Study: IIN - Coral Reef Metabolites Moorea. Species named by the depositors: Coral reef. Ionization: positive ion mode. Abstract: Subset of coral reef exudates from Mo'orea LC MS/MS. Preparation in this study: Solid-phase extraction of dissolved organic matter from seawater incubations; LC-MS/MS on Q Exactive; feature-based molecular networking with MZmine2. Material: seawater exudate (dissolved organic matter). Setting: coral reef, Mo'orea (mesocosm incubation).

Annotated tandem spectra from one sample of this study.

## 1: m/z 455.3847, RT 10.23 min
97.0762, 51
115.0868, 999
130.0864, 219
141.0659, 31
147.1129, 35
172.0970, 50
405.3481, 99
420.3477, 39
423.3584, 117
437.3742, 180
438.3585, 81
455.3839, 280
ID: C26H51N2O4+; most likely C26H50N2O4 as [M+H]+. No structure assigned. Class: Carboxylic acids and derivatives.
Annotated peaks: 455.3839 C26H51N2O4+ precursor; 438.3585 C26H48NO4+ loss of NH3; 437.3742 C26H49N2O3+ loss of H2O; 423.3584 C25H47N2O3+ loss of CH4O; 405.3481 C25H45N2O2+ loss of CH6O2; 172.0970 C8H14NO3+; 130.0864 C6H12NO2+; 115.0868 C5H11N2O+; 97.0762 C5H9N2+

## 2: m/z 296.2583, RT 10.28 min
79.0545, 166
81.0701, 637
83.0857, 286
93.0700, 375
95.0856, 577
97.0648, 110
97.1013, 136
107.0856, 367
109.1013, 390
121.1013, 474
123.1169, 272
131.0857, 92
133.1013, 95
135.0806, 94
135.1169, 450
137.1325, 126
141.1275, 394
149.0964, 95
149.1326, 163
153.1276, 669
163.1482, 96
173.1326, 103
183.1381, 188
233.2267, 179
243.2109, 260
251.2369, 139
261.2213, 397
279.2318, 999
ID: Composition C18H34NO2+; not identified further.
Annotated peaks: 279.2318 C18H31O2+ loss of NH3; 261.2213 C18H29O+ loss of H2O + NH3; 251.2369 C17H31O+ loss of CH3NO; 243.2109 C18H27+ loss of 2 H2O + NH3; 233.2267 C17H29+ loss of CH5NO2; 183.1381 C11H19O2+; 163.1482 C12H19+; 153.1276 C10H17O+; 149.1326 C11H17+; 149.0964 C10H13O+; 141.1275 C9H17O+; 137.1325 C10H17+; 135.1169 C10H15+; 135.0806 C9H11O+; 133.1013 C10H13+; 131.0857 C10H11+; 123.1169 C9H15+; 121.1013 C9H13+; 109.1013 C8H13+; 107.0856 C8H11+; 97.1013 C7H13+; 97.0648 C6H9O+; 95.0856 C7H11+; 93.0700 C7H9+; 83.0857 C6H11+; 81.0701 C6H9+; 79.0545 C6H7+

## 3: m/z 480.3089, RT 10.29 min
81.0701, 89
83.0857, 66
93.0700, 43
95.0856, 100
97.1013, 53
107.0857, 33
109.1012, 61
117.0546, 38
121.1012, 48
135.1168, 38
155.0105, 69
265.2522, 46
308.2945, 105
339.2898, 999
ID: LPE 18:1, C23H46NO7P, [M+H]+; lysophosphatidylethanolamine by its class-specific fragments.
Annotated peaks: 339.2898 C21H39O3+; 308.2945 C20H38NO+; 265.2522 C18H33O+; 155.0105 C3H8O5P+; 121.1012 C9H13+; 109.1012 C8H13+; 97.1013 C7H13+; 95.0856 C7H11+; 93.0700 C7H9+; 83.0857 C6H11+; 81.0701 C6H9+

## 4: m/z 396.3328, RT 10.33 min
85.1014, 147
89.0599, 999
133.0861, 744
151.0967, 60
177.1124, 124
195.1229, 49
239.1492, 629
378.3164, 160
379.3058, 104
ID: C20H46NO6+; most likely C20H42O6 as [M+NH4]+. No structure assigned. Class: Organooxygen compounds.
Annotated peaks: 379.3058 C20H43O6+ loss of NH3; 239.1492 C10H23O6+; 195.1229 C8H19O5+; 177.1124 C8H17O4+; 151.0967 C6H15O4+; 133.0861 C6H13O3+; 89.0599 C4H9O2+; 85.1014 C6H13+
Chance of each structure for C20H42O6 [M+NH4]+: 0.52 2-[2-[2-[2-(2-decoxyethoxy)ethoxy]ethoxy]ethoxy]ethanol, CCCCCCCCCCOCCOCCOCCOCCOCCO; 0.06 CCCCC(C)CCCCOCCOCCOCCOCCOCCO; 0.05 CCCCCCC(C)CCOCCOCCOCCOCCOCCO; 0.04 CC(C)CCCCCCCOCCOCCOCCOCCOCCO; 0.04 CCCCCC(C)CCCOCCOCCOCCOCCOCCO; 0.29 none of these

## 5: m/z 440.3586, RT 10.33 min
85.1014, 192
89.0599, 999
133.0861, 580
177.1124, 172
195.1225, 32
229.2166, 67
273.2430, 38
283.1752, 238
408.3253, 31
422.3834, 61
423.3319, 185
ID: C22H50NO7+; most likely C22H46O7 as [M+NH4]+. No structure assigned. Class: Organooxygen compounds.
Annotated peaks: 423.3319 C22H47O7+ loss of NH3; 283.1752 C12H27O7+; 229.2166 C14H29O2+; 177.1124 C8H17O4+; 133.0861 C6H13O3+; 89.0599 C4H9O2+; 85.1014 C6H13+
Chance of each structure for C22H46O7 [M+NH4]+: 0.45 CCCCCCCCCCOCCOCCOCCOCCOCCOCCO; 0.06 CC(C)CCCCCCCOCCOCCOCCOCCOCCOCCO; 0.49 none of these

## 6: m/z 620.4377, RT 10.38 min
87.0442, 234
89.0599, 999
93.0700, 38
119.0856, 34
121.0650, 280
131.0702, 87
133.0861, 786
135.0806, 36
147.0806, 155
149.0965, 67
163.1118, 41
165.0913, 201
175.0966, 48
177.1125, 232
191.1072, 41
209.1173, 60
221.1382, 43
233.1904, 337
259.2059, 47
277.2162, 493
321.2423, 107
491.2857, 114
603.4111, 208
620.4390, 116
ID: Level 3: related to the [M+NH4]+ ion of Nonoxynol-9, CCCCCCCCCc1ccc(OCCOCCOCCOCCOCCOCCOCCOCCOCCO)cc1, with -CH2 (-14.0157 Da). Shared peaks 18, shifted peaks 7. Ion C32H62NO10+, neutral C32H58O10. Most simply one CH2 fewer (demethylated form or lower homolog), position undetermined. The formula is firmer than the structure.
Annotated peaks: 620.4390 C32H62NO10+ precursor; 603.4111 C32H59O10+ loss of NH3; 491.2857 C24H43O10+; 321.2423 C20H33O3+; 277.2162 C18H29O2+; 259.2059 C18H27O+; 233.1904 C16H25O+; 221.1382 C10H21O5+; 209.1173 C12H17O3+; 191.1072 C12H15O2+; 177.1125 C8H17O4+; 175.0966 C8H15O4+; 165.0913 C10H13O2+; 163.1118 C11H15O+; 149.0965 C10H13O+; 147.0806 C10H11O+; 135.0806 C9H11O+; 133.0861 C6H13O3+; 131.0702 C6H11O3+; 121.0650 C8H9O+; 119.0856 C9H11+; 93.0700 C7H9+; 89.0599 C4H9O2+; 87.0442 C4H7O2+

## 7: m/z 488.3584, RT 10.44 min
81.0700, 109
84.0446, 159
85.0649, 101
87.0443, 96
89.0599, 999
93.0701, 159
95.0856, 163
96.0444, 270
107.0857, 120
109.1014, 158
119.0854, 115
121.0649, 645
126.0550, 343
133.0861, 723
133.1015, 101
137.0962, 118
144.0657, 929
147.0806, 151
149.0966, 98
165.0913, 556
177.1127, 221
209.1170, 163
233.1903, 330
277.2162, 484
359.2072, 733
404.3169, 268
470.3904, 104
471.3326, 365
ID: Composition C26H50NO7+; not identified further.
Annotated peaks: 471.3326 C26H47O7+ loss of NH3; 404.3169 C25H42NO3+ loss of CH8O4; 359.2072 C18H31O7+; 233.1903 C16H25O+; 209.1170 C12H17O3+; 165.0913 C10H13O2+; 149.0966 C10H13O+; 147.0806 C10H11O+; 144.0657 C6H10NO3+; 137.0962 C9H13O+; 133.1015 C10H13+; 126.0550 C6H8NO2+; 121.0649 C8H9O+; 119.0854 C9H11+; 109.1014 C8H13+; 107.0857 C8H11+; 96.0444 C5H6NO+; 95.0856 C7H11+; 93.0701 C7H9+; 87.0443 C4H7O2+; 85.0649 C5H9O+; 84.0446 C4H6NO+; 81.0700 C6H9+

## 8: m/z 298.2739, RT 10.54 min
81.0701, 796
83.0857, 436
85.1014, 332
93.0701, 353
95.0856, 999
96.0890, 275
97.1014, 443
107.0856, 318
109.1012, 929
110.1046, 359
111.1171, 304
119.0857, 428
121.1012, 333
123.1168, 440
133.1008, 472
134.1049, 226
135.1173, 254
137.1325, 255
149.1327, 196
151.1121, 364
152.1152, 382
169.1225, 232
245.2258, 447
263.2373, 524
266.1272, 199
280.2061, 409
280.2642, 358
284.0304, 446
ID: Composition C18H36NO2+; not identified further.
Annotated peaks: 280.2642 C18H34NO+ loss of H2O; 263.2373 C18H31O+ loss of H2O + NH3; 245.2258 C18H29+ loss of 2 H2O + NH3; 169.1225 C10H17O2+; 151.1121 C10H15O+; 149.1327 C11H17+; 137.1325 C10H17+; 135.1173 C10H15+; 133.1008 C10H13+; 123.1168 C9H15+; 121.1012 C9H13+; 119.0857 C9H11+; 111.1171 C8H15+; 109.1012 C8H13+; 107.0856 C8H11+; 97.1014 C7H13+; 95.0856 C7H11+; 93.0701 C7H9+; 85.1014 C6H13+; 83.0857 C6H11+; 81.0701 C6H9+
